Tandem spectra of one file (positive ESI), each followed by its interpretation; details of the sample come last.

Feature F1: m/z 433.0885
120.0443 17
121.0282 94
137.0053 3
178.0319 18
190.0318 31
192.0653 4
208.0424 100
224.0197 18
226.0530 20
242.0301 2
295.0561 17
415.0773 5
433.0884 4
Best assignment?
Likely formula C20H20N2O5S2 ([M+H]+, ion C20H21N2O5S2+). tR 5.0 min.
Peak assignments: 120.0443 C7H6NO+; 121.0282 C7H5O2+; 178.0319 C9H8NOS+; 190.0318 C10H8NOS+; 208.0424 C10H10NO2S+; 224.0197 C10H10NOS2+; 226.0530 C10H12NO3S+; 295.0561 C13H15N2O2S2+; 415.0773 C20H19N2O4S2+ loss of H2O; 433.0884 precursor

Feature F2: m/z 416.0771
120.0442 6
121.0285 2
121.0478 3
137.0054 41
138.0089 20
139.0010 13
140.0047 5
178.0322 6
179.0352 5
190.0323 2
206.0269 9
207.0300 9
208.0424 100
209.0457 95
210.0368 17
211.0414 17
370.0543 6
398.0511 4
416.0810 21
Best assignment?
Not annotated. tR 5.1 min.

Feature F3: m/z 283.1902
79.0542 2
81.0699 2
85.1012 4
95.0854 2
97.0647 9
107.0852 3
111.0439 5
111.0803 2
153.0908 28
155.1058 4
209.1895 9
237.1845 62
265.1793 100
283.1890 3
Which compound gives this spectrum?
Likely formula C16H26O4 ([M+H]+, ion C16H27O4+). tR 5.1 min.
Peak assignments: 97.0647 C6H9O+; 111.0439 C6H7O2+; 153.0908 C9H13O2+; 209.1895 C14H25O+ loss of C2H2O3; 237.1845 C15H25O2+ loss of CH2O2; 265.1793 C16H25O3+ loss of H2O; 283.1890 precursor

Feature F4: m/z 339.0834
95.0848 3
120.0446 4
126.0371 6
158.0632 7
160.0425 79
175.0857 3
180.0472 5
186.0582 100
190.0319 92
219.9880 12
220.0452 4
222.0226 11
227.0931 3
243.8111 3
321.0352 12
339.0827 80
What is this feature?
C15H18N2O3S2, [M+H]+: Pyochelin Methyl Ester or an isomer (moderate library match). COC(=O)C1CSC(C2CSC(c3ccccc3O)=N2)N1C. tR 5.1 min.
Peak assignments: 120.0446 C7H6NO+; 126.0371 C6H8NS+; 158.0632 C7H12NOS+; 160.0425 C6H10NO2S+; 180.0472 C9H10NOS+; 186.0582 C8H12NO2S+; 190.0319 C10H8NOS+; 339.0827 precursor

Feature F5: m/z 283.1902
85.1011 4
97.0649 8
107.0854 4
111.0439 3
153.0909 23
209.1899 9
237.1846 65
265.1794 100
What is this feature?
Likely formula C16H26O4 ([M+H]+, ion C16H27O4+). tR 5.2 min.
Peak assignments: 97.0649 C6H9O+; 153.0909 C9H13O2+; 209.1899 C14H25O+ loss of C2H2O3; 237.1846 C15H25O2+ loss of CH2O2; 265.1794 C16H25O3+ loss of H2O

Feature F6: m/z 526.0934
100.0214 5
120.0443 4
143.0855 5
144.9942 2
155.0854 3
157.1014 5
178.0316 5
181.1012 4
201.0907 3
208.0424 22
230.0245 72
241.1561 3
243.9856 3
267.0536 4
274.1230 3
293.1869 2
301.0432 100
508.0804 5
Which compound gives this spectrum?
Not annotated. tR 5.2 min.

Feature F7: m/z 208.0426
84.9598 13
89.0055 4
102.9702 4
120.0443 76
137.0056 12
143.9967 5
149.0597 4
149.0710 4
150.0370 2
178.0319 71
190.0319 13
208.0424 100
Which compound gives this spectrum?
Composition C10H10NO2S+; not identified further. tR 5.3 min.
Peak assignments: 89.0055 C3H5OS+; 120.0443 C7H6NO+ loss of C3H4OS; 137.0056 C7H5OS+ loss of C3H5NO; 149.0597 C9H9O2+ loss of CHNS; 178.0319 C9H8NOS+ loss of CH2O; 190.0319 C10H8NOS+ loss of H2O; 208.0424 precursor

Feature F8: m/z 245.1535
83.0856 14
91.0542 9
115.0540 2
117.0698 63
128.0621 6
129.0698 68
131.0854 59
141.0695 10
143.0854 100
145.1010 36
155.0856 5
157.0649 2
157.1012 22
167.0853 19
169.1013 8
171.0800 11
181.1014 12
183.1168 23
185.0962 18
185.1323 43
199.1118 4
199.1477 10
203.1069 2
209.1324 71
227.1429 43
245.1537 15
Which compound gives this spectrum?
Composition C16H21O2+; not identified further. tR 5.3 min.
Peak assignments: 83.0856 C6H11+; 91.0542 C7H7+; 117.0698 C9H9+; 129.0698 C10H9+; 131.0854 C10H11+; 141.0695 C11H9+; 143.0854 C11H11+; 145.1010 C11H13+; 155.0856 C12H11+ loss of C4H10O2; 157.1012 C12H13+ loss of C4H8O2; 167.0853 C13H11+ loss of C3H10O2; 169.1013 C13H13+ loss of C3H8O2; 171.0800 C12H11O+ loss of C4H10O; 181.1014 C14H13+ loss of C2H8O2; 183.1168 C14H15+ loss of C2H6O2; 185.0962 C13H13O+ loss of C3H8O; 185.1323 C14H17+ loss of C2H4O2; 199.1477 C15H19+ loss of CH2O2; 209.1324 C16H17+ loss of 2 H2O; 227.1429 C16H19O+ loss of H2O; 245.1537 precursor

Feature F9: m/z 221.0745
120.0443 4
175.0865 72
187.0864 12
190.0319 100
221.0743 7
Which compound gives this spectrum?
Composition C11H13N2OS+; not identified further. tR 5.3 min.
Peak assignments: 120.0443 C7H6NO+; 175.0865 C10H11N2O+ loss of CH2S; 187.0864 C11H11N2O+ loss of H2S; 190.0319 C10H8NOS+ loss of CH5N; 221.0743 precursor

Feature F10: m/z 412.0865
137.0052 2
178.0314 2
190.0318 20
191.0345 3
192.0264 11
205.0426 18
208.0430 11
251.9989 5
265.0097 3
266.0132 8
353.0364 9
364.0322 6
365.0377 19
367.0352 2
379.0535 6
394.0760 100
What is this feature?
Formula C18H16ClF2N3O4 ([M+H]+), rings plus double bonds: 11. No structure assigned. tR 5.3 min.
Peak assignments: 190.0318 C7H6F2NO3+; 192.0264 C10H4F2NO+; 251.9989 C7H5ClF2N3O3+; 394.0760 C18H15ClF2N3O3+ loss of H2O

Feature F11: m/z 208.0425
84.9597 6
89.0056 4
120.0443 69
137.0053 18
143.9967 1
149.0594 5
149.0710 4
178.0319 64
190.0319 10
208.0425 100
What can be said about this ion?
Composition C10H10NO2S+; not identified further. tR 5.4 min.
Peak assignments: 89.0056 C3H5OS+; 120.0443 C7H6NO+ loss of C3H4OS; 137.0053 C7H5OS+ loss of C3H5NO; 149.0594 C9H9O2+ loss of CHNS; 178.0319 C9H8NOS+ loss of CH2O; 190.0319 C10H8NOS+ loss of H2O; 208.0425 precursor

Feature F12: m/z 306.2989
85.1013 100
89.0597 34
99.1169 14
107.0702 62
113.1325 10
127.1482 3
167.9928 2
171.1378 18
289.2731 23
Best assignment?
Likely formula C17H36O3 ([M+NH4]+, ion C17H40NO3+). Class: Organooxygen compounds. tR 5.5 min.
Peak assignments: 85.1013 C6H13+; 99.1169 C7H15+; 107.0702 C4H11O3+; 113.1325 C8H17+; 289.2731 C17H37O3+ loss of NH3
Structure candidates for C17H36O3 [M+NH4]+, most likely first: 16% 2-(2-tridecoxyethoxy)ethanol, CCCCCCCCCCCCCOCCOCCO; 8% 2-[2-(11-methyldodecoxy)ethoxy]ethanol, CC(C)CCCCCCCCCCOCCOCCO; 3% CCC(C)CCCCCCCCCOCCOCCO (in silico); 73% something else

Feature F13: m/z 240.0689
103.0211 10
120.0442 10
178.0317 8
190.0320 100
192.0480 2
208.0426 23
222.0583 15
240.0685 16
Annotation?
Likely formula C11H13NO3S ([M+H]+, ion C11H14NO3S+). tR 5.5 min.
Peak assignments: 103.0211 C4H7OS+; 120.0442 C7H6NO+; 178.0317 C9H8NOS+ loss of C2H6O2; 190.0320 C10H8NOS+ loss of CH6O2; 208.0426 C10H10NO2S+ loss of CH4O; 222.0583 C11H12NO2S+ loss of H2O; 240.0685 precursor
Structure candidates for C11H13NO3S [M+H]+, most likely first: 9% COC(O)C1CSC(c2ccccc2O)=N1 (in silico); 4% COCC1(O)CSC(c2ccccc2O)=N1 (in silico); 3% COC1(CO)CSC(c2ccccc2O)=N1 (in silico); 3% COC1SC(c2ccccc2O)=NC1CO (in silico); 81% something else

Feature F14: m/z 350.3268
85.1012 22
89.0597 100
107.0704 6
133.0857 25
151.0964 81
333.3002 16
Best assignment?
Likely formula C19H40O4 ([M+NH4]+, ion C19H44NO4+). tR 5.6 min.
Peak assignments: 85.1012 C6H13+; 107.0704 C4H11O3+; 151.0964 C6H15O4+; 333.3002 C19H41O4+ loss of NH3
Structure candidates for C19H40O4 [M+NH4]+, most likely first: 50% 2-[2-(2-tridecoxyethoxy)ethoxy]ethanol, CCCCCCCCCCCCCOCCOCCOCCO; 9% 2-[2-(2-tridecan-2-yloxyethoxy)ethoxy]ethanol, CCCCCCCCCCCC(C)OCCOCCOCCO; 41% something else

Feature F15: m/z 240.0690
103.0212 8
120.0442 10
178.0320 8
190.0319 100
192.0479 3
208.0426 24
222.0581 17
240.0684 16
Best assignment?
Likely formula C11H13NO3S ([M+H]+, ion C11H14NO3S+). tR 5.6 min.
Peak assignments: 103.0212 C4H7OS+; 120.0442 C7H6NO+; 178.0320 C9H8NOS+ loss of C2H6O2; 190.0319 C10H8NOS+ loss of CH6O2; 208.0426 C10H10NO2S+ loss of CH4O; 222.0581 C11H12NO2S+ loss of H2O; 240.0684 precursor
Structure candidates for C11H13NO3S [M+H]+, most likely first: 9% COC(O)C1CSC(c2ccccc2O)=N1 (in silico); 4% COCC1(O)CSC(c2ccccc2O)=N1 (in silico); 3% COC1(CO)CSC(c2ccccc2O)=N1 (in silico); 3% COC1SC(c2ccccc2O)=NC1CO (in silico); 81% something else

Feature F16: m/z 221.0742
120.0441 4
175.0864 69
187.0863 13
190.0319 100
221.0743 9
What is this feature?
Composition C11H13N2OS+; not identified further. tR 5.7 min.
Peak assignments: 175.0864 C10H11N2O+ loss of CH2S; 187.0863 C11H11N2O+ loss of H2S; 190.0319 C10H8NOS+ loss of CH5N; 221.0743 precursor

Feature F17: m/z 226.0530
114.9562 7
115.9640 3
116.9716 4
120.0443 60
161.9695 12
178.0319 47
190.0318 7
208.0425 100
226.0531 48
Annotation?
Likely formula C10H11NO3S ([M+H]+, ion C10H12NO3S+). tR 5.7 min.
Peak assignments: 120.0443 C7H6NO+; 178.0319 C9H8NOS+ loss of CH4O2; 190.0318 C10H8NOS+ loss of 2 H2O; 208.0425 C10H10NO2S+ loss of H2O; 226.0531 precursor
Structure candidates for C10H11NO3S [M+H]+, most likely first: 5% OCC1N=C(c2ccccc2O)SC1O (in silico); 4% Oc1ccccc1C1=NC(C(O)O)CS1 (in silico); 3% OCC1(O)CSC(c2ccccc2O)=N1 (in silico); 88% something else

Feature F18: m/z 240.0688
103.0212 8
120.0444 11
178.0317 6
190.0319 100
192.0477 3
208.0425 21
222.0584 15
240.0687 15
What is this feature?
Likely formula C11H13NO3S ([M+H]+, ion C11H14NO3S+). tR 5.7 min.
Peak assignments: 103.0212 C4H7OS+; 120.0444 C7H6NO+; 178.0317 C9H8NOS+ loss of C2H6O2; 190.0319 C10H8NOS+ loss of CH6O2; 208.0425 C10H10NO2S+ loss of CH4O; 222.0584 C11H12NO2S+ loss of H2O; 240.0687 precursor
Structure candidates for C11H13NO3S [M+H]+, most likely first: 9% COC(O)C1CSC(c2ccccc2O)=N1 (in silico); 4% COCC1(O)CSC(c2ccccc2O)=N1 (in silico); 3% COC1(CO)CSC(c2ccccc2O)=N1 (in silico); 3% COC1SC(c2ccccc2O)=NC1CO (in silico); 81% something else

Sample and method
Source: Pseudomonas
Mass spectrometer: Q Exactive
Preparation in this study: Crude Pseudomonas extract fractionated by SPE (20-100%) and numbered chromatographic fractions; LC-MS/MS on a Q Exactive.
Fraction: 7
Dataset: Fractions Pseudomonas
MassIVE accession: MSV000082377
